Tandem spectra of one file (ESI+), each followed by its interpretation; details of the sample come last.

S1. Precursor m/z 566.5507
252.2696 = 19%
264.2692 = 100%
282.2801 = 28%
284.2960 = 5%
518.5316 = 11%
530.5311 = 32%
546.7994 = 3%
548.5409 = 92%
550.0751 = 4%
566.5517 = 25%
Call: Head-group and chain ions give ceramide: Cer 18:1;O2/18:0, C36H71NO3, [M+H]+. Double-bond positions are not determined. Retention 7.4 min.
Peak formulas, by exact mass: m/z 252.2696 C17H34N+ | m/z 264.2692 C18H34N+ | m/z 282.2801 C18H36NO+ | m/z 284.2960 C18H38NO+ | m/z 518.5316 C35H68NO+ (CH4O2 lost) | m/z 530.5311 C36H68NO+ (2 H2O lost) | m/z 548.5409 C36H70NO2+ (H2O lost) | m/z 566.5517 C36H72NO3+ precursor

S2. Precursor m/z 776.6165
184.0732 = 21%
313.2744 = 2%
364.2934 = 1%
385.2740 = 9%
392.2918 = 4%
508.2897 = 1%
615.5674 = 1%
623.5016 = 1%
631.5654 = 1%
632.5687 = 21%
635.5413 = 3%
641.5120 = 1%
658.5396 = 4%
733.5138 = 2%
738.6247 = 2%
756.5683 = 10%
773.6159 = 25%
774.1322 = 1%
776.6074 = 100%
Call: Level 3: PC 35:0 | C43H86NO8P | [M+H]+. Only the total of carbons and double bonds is known. Retention 7.4 min.
Peak formulas, by exact mass: m/z 184.0732 C5H15NO4P+ | m/z 313.2744 C19H37O3+ | m/z 392.2918 C20H43NO4P+ | m/z 631.5654 C41H75O4+ | m/z 635.5413 C36H76O6P+ | m/z 658.5396 C41H72NO5+

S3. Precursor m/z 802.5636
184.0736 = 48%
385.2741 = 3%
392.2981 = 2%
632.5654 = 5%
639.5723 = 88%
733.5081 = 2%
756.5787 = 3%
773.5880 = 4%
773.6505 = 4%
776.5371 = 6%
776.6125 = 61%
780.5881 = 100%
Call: No annotation. Retention 7.4 min.

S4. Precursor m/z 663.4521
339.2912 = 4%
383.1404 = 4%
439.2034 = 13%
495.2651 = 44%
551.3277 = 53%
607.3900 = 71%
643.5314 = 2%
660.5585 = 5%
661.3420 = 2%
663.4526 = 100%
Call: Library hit: Tris(2,4-di-tert-butylphenyl)phosphate; C42H63O4P; [M+H]+; CC(C)(C)c1ccc(OP(=O)(Oc2ccc(C(C)(C)C)cc2C(C)(C)C)Oc2ccc(C(C)(C)C)cc2C(C)(C)C)c(C(C)(C)C)c1. A positional isomer or stereoisomer could give the same spectrum. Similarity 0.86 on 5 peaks. Retention 7.6 min.
Peak formulas, by exact mass: m/z 383.1404 C22H24O4P+ | m/z 439.2034 C26H32O4P+ | m/z 495.2651 C30H40O4P+ | m/z 551.3277 C34H48O4P+ | m/z 607.3900 C38H56O4P+ (C4H8 lost) | m/z 663.4526 C42H64O4P+ precursor

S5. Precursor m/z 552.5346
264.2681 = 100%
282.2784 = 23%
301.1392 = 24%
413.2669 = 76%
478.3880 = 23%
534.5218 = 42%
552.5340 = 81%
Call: [M+H]+ of Cer 18:1;O2/17:0, C35H69NO3 (rule-based lipid annotation). Double-bond positions are not determined. Retention 7.7 min.
Peak formulas, by exact mass: m/z 264.2681 C18H34N+ | m/z 282.2784 C18H36NO+ | m/z 552.5340 C35H70NO3+ precursor

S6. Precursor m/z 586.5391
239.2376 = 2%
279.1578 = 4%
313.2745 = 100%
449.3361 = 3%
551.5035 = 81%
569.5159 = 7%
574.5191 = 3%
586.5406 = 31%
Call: Level 3: DG 16:0_16:0 | C35H68O5 | [M+NH4]+. Retention 7.8 min.
Peak formulas, by exact mass: m/z 313.2745 C19H37O3+ | m/z 551.5035 C35H67O4+ (H2O + NH3 lost) | m/z 569.5159 C35H69O5+ (NH3 lost) | m/z 586.5406 C35H72NO5+ precursor

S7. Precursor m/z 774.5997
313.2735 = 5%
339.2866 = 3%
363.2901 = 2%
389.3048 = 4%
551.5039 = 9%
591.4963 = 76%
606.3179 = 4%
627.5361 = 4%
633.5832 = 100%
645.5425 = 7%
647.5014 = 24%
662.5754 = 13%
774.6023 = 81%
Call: Lipid: PE 38:1 (C43H84NO8P, [M+H]+). Only the total of carbons and double bonds is known. Retention 7.8 min.
Peak formulas, by exact mass: m/z 313.2735 C19H37O3+ | m/z 389.3048 C25H41O3+ | m/z 551.5039 C35H67O4+ | m/z 591.4963 C37H67O5+ | m/z 633.5832 C41H77O4+ | m/z 647.5014 C36H72O7P+ | m/z 662.5754 C41H76NO5+ | m/z 774.6023 C43H85NO8P+ precursor

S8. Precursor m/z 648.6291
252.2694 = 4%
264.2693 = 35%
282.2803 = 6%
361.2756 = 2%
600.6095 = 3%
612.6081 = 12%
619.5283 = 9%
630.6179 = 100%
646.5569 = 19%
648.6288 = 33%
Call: Head-group and chain ions give ceramide: Cer 18:1;O2/24:1, C42H81NO3, [M+H]+. Retention 8.4 min.
Peak formulas, by exact mass: m/z 264.2693 C18H34N+ | m/z 282.2803 C18H36NO+ | m/z 612.6081 C42H78NO+ (2 H2O lost) | m/z 630.6179 C42H80NO2+ (H2O lost) | m/z 648.6288 C42H82NO3+ precursor

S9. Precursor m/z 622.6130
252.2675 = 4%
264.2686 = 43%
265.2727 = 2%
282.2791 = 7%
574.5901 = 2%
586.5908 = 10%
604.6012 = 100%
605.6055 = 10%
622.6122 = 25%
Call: Head-group and chain ions give ceramide: Cer 18:1;O2/22:0, C40H79NO3, [M+H]+. Retention 8.4 min.
Peak formulas, by exact mass: m/z 264.2686 C18H34N+ | m/z 282.2791 C18H36NO+ | m/z 586.5908 C40H76NO+ (2 H2O lost) | m/z 604.6012 C40H78NO2+ (H2O lost) | m/z 622.6122 C40H80NO3+ precursor

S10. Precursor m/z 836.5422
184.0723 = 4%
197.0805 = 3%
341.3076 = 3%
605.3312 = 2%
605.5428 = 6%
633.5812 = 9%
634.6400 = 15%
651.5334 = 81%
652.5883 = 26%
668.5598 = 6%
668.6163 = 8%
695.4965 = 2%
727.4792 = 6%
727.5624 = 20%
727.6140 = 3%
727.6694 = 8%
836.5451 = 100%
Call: Fragments are those of a phosphatidylserine. Mass fits PS 40:6, C46H78NO10P, as [M+H]+. Only the total of carbons and double bonds is known. Retention 8.8 min.

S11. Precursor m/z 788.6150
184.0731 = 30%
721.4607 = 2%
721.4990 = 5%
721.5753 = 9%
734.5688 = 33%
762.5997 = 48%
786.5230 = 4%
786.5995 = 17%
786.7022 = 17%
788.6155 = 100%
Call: [M+H]+ of PC 36:1, C44H86NO8P (rule-based lipid annotation). Retention 9.0 min.
Peak formulas, by exact mass: m/z 184.0731 C5H15NO4P+ | m/z 721.5753 C40H82O8P+ (C4H5N lost) | m/z 734.5688 C40H81NO8P+ (C4H6 lost) | m/z 762.5997 C42H85NO8P+ (C2H2 lost) | m/z 788.6155 C44H87NO8P+ precursor

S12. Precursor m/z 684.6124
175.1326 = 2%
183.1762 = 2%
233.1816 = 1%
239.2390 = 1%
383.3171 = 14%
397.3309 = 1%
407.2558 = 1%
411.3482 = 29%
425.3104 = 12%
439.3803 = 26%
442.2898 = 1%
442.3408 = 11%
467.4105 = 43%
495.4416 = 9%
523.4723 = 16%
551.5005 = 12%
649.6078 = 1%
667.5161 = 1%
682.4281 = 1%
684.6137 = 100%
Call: Lipid: TG 38:0 (C41H78O6, [M+NH4]+). Only the total of carbons and double bonds is known. Retention 9.1 min.
Peak formulas, by exact mass: m/z 383.3171 C23H43O4+ | m/z 411.3482 C25H47O4+ | m/z 439.3803 C27H51O4+ | m/z 467.4105 C29H55O4+ | m/z 495.4416 C31H59O4+ | m/z 523.4723 C33H63O4+ | m/z 684.6137 C41H82NO6+ precursor

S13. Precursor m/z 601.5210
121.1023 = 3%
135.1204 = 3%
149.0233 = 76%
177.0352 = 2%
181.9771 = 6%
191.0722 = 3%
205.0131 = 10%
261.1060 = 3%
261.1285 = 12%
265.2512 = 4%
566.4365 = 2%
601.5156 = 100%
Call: Unknown. Retention 9.5 min.

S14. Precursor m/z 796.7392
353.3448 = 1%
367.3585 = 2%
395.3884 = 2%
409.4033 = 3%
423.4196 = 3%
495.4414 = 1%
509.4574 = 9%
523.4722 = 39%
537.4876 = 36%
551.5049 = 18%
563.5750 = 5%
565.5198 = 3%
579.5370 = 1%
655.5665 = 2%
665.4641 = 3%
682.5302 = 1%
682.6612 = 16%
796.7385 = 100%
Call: [M+NH4]+ of TG 46:0, C49H94O6 (rule-based lipid annotation). Retention 10.2 min.
Peak formulas, by exact mass: m/z 367.3585 C24H47O2+ | m/z 395.3884 C26H51O2+ | m/z 409.4033 C27H53O2+ | m/z 423.4196 C28H55O2+ | m/z 509.4574 C32H61O4+ | m/z 523.4722 C33H63O4+ | m/z 537.4876 C34H65O4+ | m/z 551.5049 C35H67O4+ | m/z 563.5750 C38H75O2+ | m/z 565.5198 C36H69O4+ | m/z 682.6612 C47H86O2+• | m/z 796.7385 C49H98NO6+ precursor

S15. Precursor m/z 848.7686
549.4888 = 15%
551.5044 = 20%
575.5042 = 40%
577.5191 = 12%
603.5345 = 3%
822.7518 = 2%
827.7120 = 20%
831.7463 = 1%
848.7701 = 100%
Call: Level 3: TG 50:2 | C53H98O6 | [M+NH4]+. Retention 10.3 min.
Peak formulas, by exact mass: m/z 549.4888 C35H65O4+ | m/z 551.5044 C35H67O4+ | m/z 575.5042 C37H67O4+ | m/z 577.5191 C37H69O4+ | m/z 603.5345 C39H71O4+ | m/z 822.7518 C51H100NO6+ (C2H2 lost) | m/z 848.7701 C53H102NO6+ precursor

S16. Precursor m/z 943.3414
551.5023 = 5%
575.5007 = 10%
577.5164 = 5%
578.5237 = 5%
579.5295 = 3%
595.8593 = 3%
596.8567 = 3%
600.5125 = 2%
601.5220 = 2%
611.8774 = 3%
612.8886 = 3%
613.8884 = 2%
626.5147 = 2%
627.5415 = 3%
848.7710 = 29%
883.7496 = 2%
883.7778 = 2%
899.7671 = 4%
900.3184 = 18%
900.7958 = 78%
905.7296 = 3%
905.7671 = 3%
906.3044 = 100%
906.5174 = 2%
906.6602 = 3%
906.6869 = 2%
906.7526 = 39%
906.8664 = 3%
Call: Not annotated. Retention 10.3 min.

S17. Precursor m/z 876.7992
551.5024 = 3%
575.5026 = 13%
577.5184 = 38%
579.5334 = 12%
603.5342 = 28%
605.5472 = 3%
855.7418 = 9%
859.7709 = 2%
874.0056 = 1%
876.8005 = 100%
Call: Lipid: TG 52:2 (C55H102O6, [M+NH4]+). Only the total of carbons and double bonds is known. Retention 10.6 min.
Peak formulas, by exact mass: m/z 551.5024 C35H67O4+ | m/z 575.5026 C37H67O4+ | m/z 577.5184 C37H69O4+ | m/z 579.5334 C37H71O4+ | m/z 603.5342 C39H71O4+ | m/z 859.7709 C55H103O6+ (NH3 lost) | m/z 876.8005 C55H106NO6+ precursor

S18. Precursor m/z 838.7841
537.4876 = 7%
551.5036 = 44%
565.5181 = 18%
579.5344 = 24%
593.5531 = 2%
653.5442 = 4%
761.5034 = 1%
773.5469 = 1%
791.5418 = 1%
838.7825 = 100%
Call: triacylglycerol; TG 49:0; C52H100O6; [M+NH4]+. Only the total of carbons and double bonds is known. Retention 10.7 min.
Peak formulas, by exact mass: m/z 537.4876 C34H65O4+ | m/z 551.5036 C35H67O4+ | m/z 565.5181 C36H69O4+ | m/z 579.5344 C37H71O4+ | m/z 838.7825 C52H104NO6+ precursor

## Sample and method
Sample origin: Mus musculus
Time: 1 year old
Sex: female
Material: retinal tissue
Method: QTOF positive mode
Genotype: ABCA1/ABCG1 double knockout, macrophage specific (LysM Cre)
Dataset: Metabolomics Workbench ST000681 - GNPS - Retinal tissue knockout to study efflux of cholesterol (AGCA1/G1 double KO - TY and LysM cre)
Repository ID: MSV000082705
